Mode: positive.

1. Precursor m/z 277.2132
{pic 98.9759 / 49, pic 179.1063 / 179 (C11H15O2+ (C7H14 lost)), pic 235.1693 / 1000 (C15H23O2+ (C3H6 lost))}
Call: Likely formula C18H28O2 ([M+H]+, ion C18H29O2+). Retention 5.7 min.

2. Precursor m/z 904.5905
{pic 341.3021 / 65, pic 627.5312 / 1000, pic 887.5665 / 109 (C47H84O13P+ (NH3 lost)), pic 904.5865 / 122 (precursor)}
Call: Likely formula C47H83O13P ([M+NH4]+, ion C47H87NO13P+). Class: Glycerophospholipids. Retention 6.0 min.

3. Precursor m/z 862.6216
{pic 264.2672 / 272 (C18H34N+), pic 282.2814 / 52, pic 490.5043 / 43, pic 502.4972 / 167 (C34H64NO+), pic 520.5089 / 982 (C34H66NO2+), pic 538.5139 / 145, pic 744.5571 / 86, pic 844.6150 / 1000 (C46H86NO12+ (H2O lost)), pic 862.6233 / 867 (precursor)}
Call: Hex2Cer 18:1;O2/16:0, C46H87NO13, [M+H]+ (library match). Retention 6.0 min.

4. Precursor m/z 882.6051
{pic 502.3232 / 55, pic 601.5168 / 120, pic 605.5498 / 1000 (C39H73O4+), pic 822.5297 / 284 (C42H79O13P+•), pic 865.5770 / 141 (C45H86O13P+ (NH3 lost))}
Call: PI 36:1, C45H85O13P, [M+NH4]+; phosphatidylinositol by its class-specific fragments. Retention 6.4 min.

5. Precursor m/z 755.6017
{pic 184.0733 / 319 (C5H15NO4P+), pic 572.4701 / 20, pic 696.4469 / 20, pic 755.6025 / 1000 (precursor)}
Call: sphingomyelin; SM 38:3;O2; C43H83N2O6P; [M+H]+. Retention 6.1 min.

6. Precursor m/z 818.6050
{pic 184.0729 / 257 (C5H15NO4P+), pic 185.0779 / 11, pic 635.4953 / 21, pic 760.5643 / 16 (C45H79NO6P+ (C3H6O lost)), pic 784.5822 / 131 (C48H81O6P+•), pic 785.5895 / 75, pic 809.5911 / 26, pic 810.5844 / 36, pic 811.6226 / 19, pic 815.9789 / 13, pic 818.6030 / 1000 (precursor)}
Call: ether phosphatidylcholine; PC O-40:7; C48H84NO7P; [M+H]+. Retention 6.4 min.

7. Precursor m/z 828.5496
{pic 623.5039 / 20, pic 645.4861 / 200, pic 769.4778 / 228 (C43H71NaO8P+ (C3H9N lost)), pic 770.5679 / 13, pic 828.5510 / 1000 (precursor)}
Call: Likely formula C46H80NO8P ([M+Na]+, ion C46H80NNaO8P+). Class: Glycerophospholipids. Retention 6.1 min.

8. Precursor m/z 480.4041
{pic 88.1131 / 44, pic 125.0600 / 68 (C7H9O2+), pic 127.0394 / 44 (C6H7O3+), pic 137.0588 / 68 (C8H9O2+), pic 167.0680 / 121, pic 277.2148 / 45 (C18H29O2+), pic 281.0490 / 42, pic 337.3487 / 90 (C23H45O+), pic 385.3456 / 136 (C27H45O+ (C2H9NO3 lost)), pic 402.3368 / 72 (C26H44NO2+ (C3H10O2 lost)), pic 403.3555 / 364 (C27H47O2+ (C2H7NO2 lost)), pic 417.3731 / 117 (C28H49O2+ (CH5NO2 lost)), pic 427.3553 / 100 (C29H47O2+ (2 H2O + NH3 lost)), pic 445.3671 / 675 (C29H49O3+ (H2O + NH3 lost)), pic 463.3765 / 1000 (C29H51O4+ (NH3 lost)), pic 480.4032 / 420 (precursor)}
Call: Composition C29H54NO4+; not identified further. Retention 4.9 min.

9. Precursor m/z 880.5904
{pic 603.5320 / 1000 (C39H71O4+), pic 863.5660 / 137 (C45H84O13P+ (NH3 lost))}
Call: phosphatidylinositol; PI 36:2; C45H83O13P; [M+NH4]+. Retention 6.0 min.

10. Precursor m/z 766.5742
{pic 184.0726 / 374 (C5H15NO4P+), pic 480.3430 / 16 (C24H51NO6P+), pic 526.3267 / 32 (C28H49NO6P+), pic 625.5178 / 115, pic 764.1072 / 25, pic 766.5701 / 1000 (precursor)}
Call: Lipid: PC O-36:5 (C44H80NO7P, [M+H]+). Retention 6.5 min.

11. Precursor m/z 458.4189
{pic 98.0962 / 11 (C6H12N+), pic 116.1091 / 7, pic 156.1381 / 26 (C9H18NO+), pic 174.1483 / 109 (C9H20NO2+), pic 325.3101 / 150 (C21H41O2+), pic 440.4144 / 11, pic 458.4209 / 1000 (precursor)}
Call: Likely formula C27H55NO4 ([M+H]+, ion C27H56NO4+). Class: Fatty Acyls. Retention 5.2 min.
Ranked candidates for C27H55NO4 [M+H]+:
- CCCCCCCCCCCCCCCCCC(=O)OC(C)CN(CC(C)O)CC(C)O (in silico): 0.10
- something else: 0.90

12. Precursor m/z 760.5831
{pic 86.0982 / 19, pic 125.0004 / 43 (C2H6O4P+), pic 184.0736 / 465 (C5H15NO4P+), pic 184.8507 / 22, pic 184.9626 / 34, pic 185.0692 / 23, pic 496.3397 / 33 (C24H51NO7P+), pic 758.1439 / 90, pic 760.5820 / 1000 (precursor)}
Call: PC 34:1, C42H82NO8P, [M+H]+; phosphatidylcholine by its class-specific fragments. Retention 6.7 min.

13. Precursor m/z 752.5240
{pic 146.9820 / 18 (C2H5NaO4P+), pic 184.0708 / 32, pic 547.4648 / 32, pic 569.4538 / 134, pic 573.5303 / 6, pic 693.4449 / 158 (C37H67NaO8P+ (C3H9N lost)), pic 730.5498 / 50, pic 735.4597 / 9, pic 749.1248 / 7, pic 752.5171 / 1000 (precursor)}
Call: Likely formula C40H76NO8P ([M+Na]+, ion C40H76NNaO8P+). Class: Glycerophospholipids. Retention 5.7 min.

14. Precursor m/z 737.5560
{pic 184.0743 / 45, pic 554.4929 / 163, pic 596.4613 / 21, pic 596.4863 / 30, pic 678.4860 / 245 (C37H70NNaO6P+ (C3H9N lost)), pic 735.1798 / 12, pic 737.5552 / 1000 (precursor)}
Call: Likely formula C40H79N2O6P ([M+Na]+, ion C40H79N2NaO6P+). Retention 5.7 min.

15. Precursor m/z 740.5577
{pic 184.0727 / 191 (C5H15NO4P+), pic 568.5115 / 9 (C38H66NO2+), pic 597.4884 / 12, pic 598.5027 / 18, pic 599.4995 / 139, pic 699.1827 / 15, pic 699.2112 / 56, pic 729.5650 / 8, pic 729.5983 / 19, pic 740.5565 / 1000 (precursor)}
Call: [M+H]+ of PC O-34:4, C42H78NO7P (rule-based lipid annotation). Only the total of carbons and double bonds is known. Retention 6.0 min.

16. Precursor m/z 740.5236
{pic 313.2731 / 109 (C19H37O3+), pic 599.5019 / 1000 (C39H67O4+), pic 740.5215 / 575 (precursor)}
Call: Composition C41H75NO8P+; not identified further. Class: Glycerophospholipids. Retention 6.4 min.

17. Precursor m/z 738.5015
{pic 184.0740 / 149 (C5H15NO4P+), pic 313.2738 / 52 (C19H37O3+), pic 476.3181 / 106, pic 477.3186 / 45, pic 478.3311 / 63 (C24H49NO6P+), pic 522.5261 / 160 (C34H68NO2+), pic 523.5203 / 82 (C38H67+), pic 549.4849 / 94 (C35H65O4+), pic 597.4899 / 1000 (C39H65O4+), pic 684.4626 / 109 (C37H67NO8P+ (C4H6 lost)), pic 708.5382 / 60, pic 732.5566 / 156}
Call: Composition C41H73NO8P+; not identified further. Retention 6.1 min.

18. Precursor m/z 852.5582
{pic 575.5030 / 1000 (C37H67O4+), pic 835.5316 / 125 (C43H80O13P+ (NH3 lost)), pic 852.5552 / 193 (precursor)}
Call: Likely formula C43H79O13P ([M+NH4]+, ion C43H83NO13P+). Class: Glycerophospholipids. Retention 5.3 min.

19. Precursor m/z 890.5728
{pic 327.2898 / 48 (C20H39O3+), pic 613.5174 / 1000 (C40H69O4+), pic 873.5531 / 152 (C46H82O13P+ (NH3 lost)), pic 890.5740 / 129 (precursor)}
Call: PI 37:4, C46H81O13P, [M+NH4]+; phosphatidylinositol by its class-specific fragments. Only the total of carbons and double bonds is known. Retention 5.7 min.

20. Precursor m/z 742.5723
{pic 184.0740 / 395 (C5H15NO4P+), pic 502.3286 / 20 (C26H49NO6P+), pic 601.5175 / 142 (C39H69O4+), pic 740.1857 / 16, pic 742.5706 / 1000 (precursor)}
Call: ether phosphatidylcholine; PC O-34:3; C42H80NO7P; [M+H]+. Retention 6.6 min.

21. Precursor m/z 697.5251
{pic 514.4581 / 256 (C32H61NNaO2+), pic 638.4506 / 365 (C34H66NNaO6P+ (C3H9N lost)), pic 697.5234 / 1000 (precursor)}
Call: [M+Na]+ of SM 32:1;O2, C37H75N2O6P. Retention 5.1 min.

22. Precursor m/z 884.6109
{pic 145.1184 / 12, pic 184.0736 / 220 (C5H15NO4P+), pic 503.3357 / 12, pic 530.3557 / 12, pic 607.5673 / 13 (C39H75O4+), pic 784.5734 / 36, pic 785.6017 / 162, pic 797.5991 / 36, pic 797.6372 / 29, pic 834.5988 / 52 (C48H85NO8P+ (C4H2 lost)), pic 840.5029 / 22, pic 840.5445 / 47, pic 840.5683 / 22 (C50H81O8P+•), pic 884.6107 / 1000 (precursor)}
Call: phosphatidylcholine; PC 44:9; C52H86NO8P; [M+H]+. Retention 6.4 min.

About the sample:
Sample origin: Homo sapiens
Time: visit 3
Clinical group: metabolic syndrome
Material: plasma
Dataset: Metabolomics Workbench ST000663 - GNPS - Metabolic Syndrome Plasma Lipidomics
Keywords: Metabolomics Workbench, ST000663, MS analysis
